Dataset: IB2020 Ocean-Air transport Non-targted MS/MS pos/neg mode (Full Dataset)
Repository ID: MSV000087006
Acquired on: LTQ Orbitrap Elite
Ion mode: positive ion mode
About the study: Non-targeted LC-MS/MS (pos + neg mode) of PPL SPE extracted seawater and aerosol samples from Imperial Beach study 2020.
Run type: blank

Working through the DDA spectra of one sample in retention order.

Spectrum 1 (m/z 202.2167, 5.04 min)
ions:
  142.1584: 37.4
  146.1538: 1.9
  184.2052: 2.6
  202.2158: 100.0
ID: C12H28NO+; most likely C12H27NO as [M+H]+. No structure assigned. Confidence 0.87.
Fragment ions: 202.2158 precursor; 184.2052 C12H26N+ (loss of H2O); 146.1538 C8H20NO+ (loss of C4H8); 142.1584 C9H20N+ (loss of C3H8O)

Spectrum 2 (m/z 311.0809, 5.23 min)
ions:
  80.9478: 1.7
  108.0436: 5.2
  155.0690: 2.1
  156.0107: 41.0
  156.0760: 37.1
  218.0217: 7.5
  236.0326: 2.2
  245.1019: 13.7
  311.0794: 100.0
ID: Neutral formula C12H14N4O4S ([M+H]+); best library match Sulfadimethoxine, SMILES COc1cc(NS(=O)(=O)c2ccc(N)cc2)nc(OC)n1.
Fragment ions: 311.0794 precursor; 245.1019 C12H13N4O2+ (loss of H2O2S); 218.0217 C6H8N3O4S+ (*S(=O)(=O)Nc1cc(OC)nc(OC)n1); 156.0760 C6H10N3O2+ (*Nc1cc(OC)nc(OC)n1); 156.0107 C6H6NO2S+ (*S(=O)(=O)c1ccc(N)cc1); 155.0690 C8H11O3+; 108.0436 C6H6NO+

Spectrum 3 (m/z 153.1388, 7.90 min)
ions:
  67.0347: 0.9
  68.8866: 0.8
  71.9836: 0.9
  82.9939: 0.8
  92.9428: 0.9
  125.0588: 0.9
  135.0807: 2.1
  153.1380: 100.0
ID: Not annotated.

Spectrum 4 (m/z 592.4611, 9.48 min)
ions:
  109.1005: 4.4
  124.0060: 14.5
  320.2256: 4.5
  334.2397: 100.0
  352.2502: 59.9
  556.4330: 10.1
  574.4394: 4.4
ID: C32H66NO6S+; most likely C32H65NO6S as [M+H]+. No structure assigned. Confidence 0.94.
Possible structures for C32H65NO6S [M+H]+ (probability): 0.23 CC(C)CCCCCCCCCCCC(O)C(CS(=O)(=O)O)NC(=O)C(O)CCCCCCCCCCC(C)C; 0.03 CCCCCCCCCCCCCCC(O)C(CS(=O)(=O)O)NC(=O)C(O)CCCCCCCCCCCCC; 0.74 other
Fragment ions: 352.2502 C17H38NO4S+; 334.2397 C17H36NO3S+; 124.0060 C2H6NO3S+; 109.1005 C8H13+

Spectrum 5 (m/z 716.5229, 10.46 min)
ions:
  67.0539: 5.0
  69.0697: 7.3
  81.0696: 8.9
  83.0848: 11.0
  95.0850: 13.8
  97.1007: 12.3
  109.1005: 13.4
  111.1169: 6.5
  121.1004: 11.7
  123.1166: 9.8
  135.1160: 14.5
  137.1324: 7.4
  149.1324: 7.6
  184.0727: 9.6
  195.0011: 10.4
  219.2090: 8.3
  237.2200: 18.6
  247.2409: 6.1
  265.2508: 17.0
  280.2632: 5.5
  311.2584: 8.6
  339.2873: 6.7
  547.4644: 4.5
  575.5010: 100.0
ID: The ion is C39H75NO8P+. Confidence 1.00.
Fragment ions: 575.5010 C37H67O4+; 339.2873 C21H39O3+; 280.2632 C18H34NO+; 265.2508 C18H33O+; 247.2409 C18H31+; 237.2200 C16H29O+; 219.2090 C16H27+; 184.0727 C5H15NO4P+; 149.1324 C11H17+; 137.1324 C10H17+; 135.1160 C10H15+; 123.1166 C9H15+; 121.1004 C9H13+; 111.1169 C8H15+; 109.1005 C8H13+; 97.1007 C7H13+; 95.0850 C7H11+; 83.0848 C6H11+; 81.0696 C6H9+; 69.0697 C5H9+; 67.0539 C5H7+

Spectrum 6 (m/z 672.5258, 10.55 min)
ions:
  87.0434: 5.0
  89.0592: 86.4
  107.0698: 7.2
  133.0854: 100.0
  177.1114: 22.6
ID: C34H74NO11+; most likely C34H70O11 as [M+NH4]+. No structure assigned. Confidence 0.91.
Possible structures for C34H70O11 [M+NH4]+ (probability): 0.28 CCCCCCCCCCCCCCOCCOCCOCCOCCOCCOCCOCCOCCOCCOCCO; 0.05 CCCCCCCCCCCCC(C)OCCOCCOCCOCCOCCOCCOCCOCCOCCOCCO (in silico); 0.67 other
Fragment ions: 177.1114 C8H17O4+; 133.0854 C6H13O3+; 107.0698 C4H11O3+; 89.0592 C4H9O2+; 87.0434 C4H7O2+

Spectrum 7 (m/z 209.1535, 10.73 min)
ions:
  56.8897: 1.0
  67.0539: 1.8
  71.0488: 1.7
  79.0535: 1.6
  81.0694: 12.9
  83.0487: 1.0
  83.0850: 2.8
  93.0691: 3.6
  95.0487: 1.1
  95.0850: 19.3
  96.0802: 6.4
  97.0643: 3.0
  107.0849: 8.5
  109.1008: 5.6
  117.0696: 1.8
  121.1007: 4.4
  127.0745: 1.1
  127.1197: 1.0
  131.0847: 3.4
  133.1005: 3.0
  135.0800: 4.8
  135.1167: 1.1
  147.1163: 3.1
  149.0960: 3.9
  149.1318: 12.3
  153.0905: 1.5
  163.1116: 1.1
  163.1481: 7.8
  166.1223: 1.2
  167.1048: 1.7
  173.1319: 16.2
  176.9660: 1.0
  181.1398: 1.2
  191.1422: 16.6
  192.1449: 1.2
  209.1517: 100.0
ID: The ion is C13H21O2+. Confidence 0.99.
Fragment ions: 209.1517 precursor; 191.1422 C13H19O+ (loss of H2O); 173.1319 C13H17+ (loss of 2 H2O); 163.1481 C12H19+ (loss of CH2O2); 163.1116 C11H15O+ (loss of C2H6O); 153.0905 C9H13O2+ (loss of C4H8); 149.1318 C11H17+ (loss of C2H4O2); 149.0960 C10H13O+ (loss of C3H8O); 147.1163 C11H15+ (loss of C2H6O2); 135.1167 C10H15+ (loss of C3H6O2); 135.0800 C9H11O+ (loss of C4H10O); 133.1005 C10H13+ (loss of C3H8O2); 131.0847 C10H11+ (loss of C3H10O2); 127.0745 C7H11O2+ (loss of C6H10); 121.1007 C9H13+ (loss of C4H8O2); 109.1008 C8H13+; 107.0849 C8H11+; 97.0643 C6H9O+; 95.0850 C7H11+; 95.0487 C6H7O+; 93.0691 C7H9+; 83.0850 C6H11+; 83.0487 C5H7O+; 81.0694 C6H9+; 79.0535 C6H7+; 71.0488 C4H7O+; 67.0539 C5H7+

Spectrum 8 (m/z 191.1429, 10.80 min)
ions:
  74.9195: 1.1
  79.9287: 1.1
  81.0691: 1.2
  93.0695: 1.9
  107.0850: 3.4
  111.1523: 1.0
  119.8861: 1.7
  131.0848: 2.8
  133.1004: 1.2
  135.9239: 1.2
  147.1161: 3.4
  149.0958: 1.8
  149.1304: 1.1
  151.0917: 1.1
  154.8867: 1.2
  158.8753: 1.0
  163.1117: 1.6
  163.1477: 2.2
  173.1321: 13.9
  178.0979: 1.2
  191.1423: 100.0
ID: The ion is C13H19O+. Confidence 0.99.
Possible structures for C13H18O [M+H]+ (probability): 0.08 1,9-dimethyl-5-methylidenebicyclo[4.3.1]dec-8-en-3-one, C=C1CC(=O)CC2(C)CC1CC=C2C; 0.07 C=C1C=CC(C)C(C=CC=O)C1(C)C; 0.05 2-ethenyl-4,6,6-trimethylspiro[2.5]oct-4-en-8-one, C=CC1CC12C(=O)CC(C)(C)C=C2C; 0.80 other
Fragment ions: 191.1423 precursor; 173.1321 C13H17+ (loss of H2O); 163.1477 C12H19+ (loss of CO); 163.1117 C11H15O+ (loss of C2H4); 149.0958 C10H13O+ (loss of C3H6); 147.1161 C11H15+ (loss of C2H4O); 133.1004 C10H13+ (loss of C3H6O); 131.0848 C10H11+ (loss of C3H8O); 107.0850 C8H11+ (loss of C5H8O); 93.0695 C7H9+ (loss of C6H10O); 81.0691 C6H9+
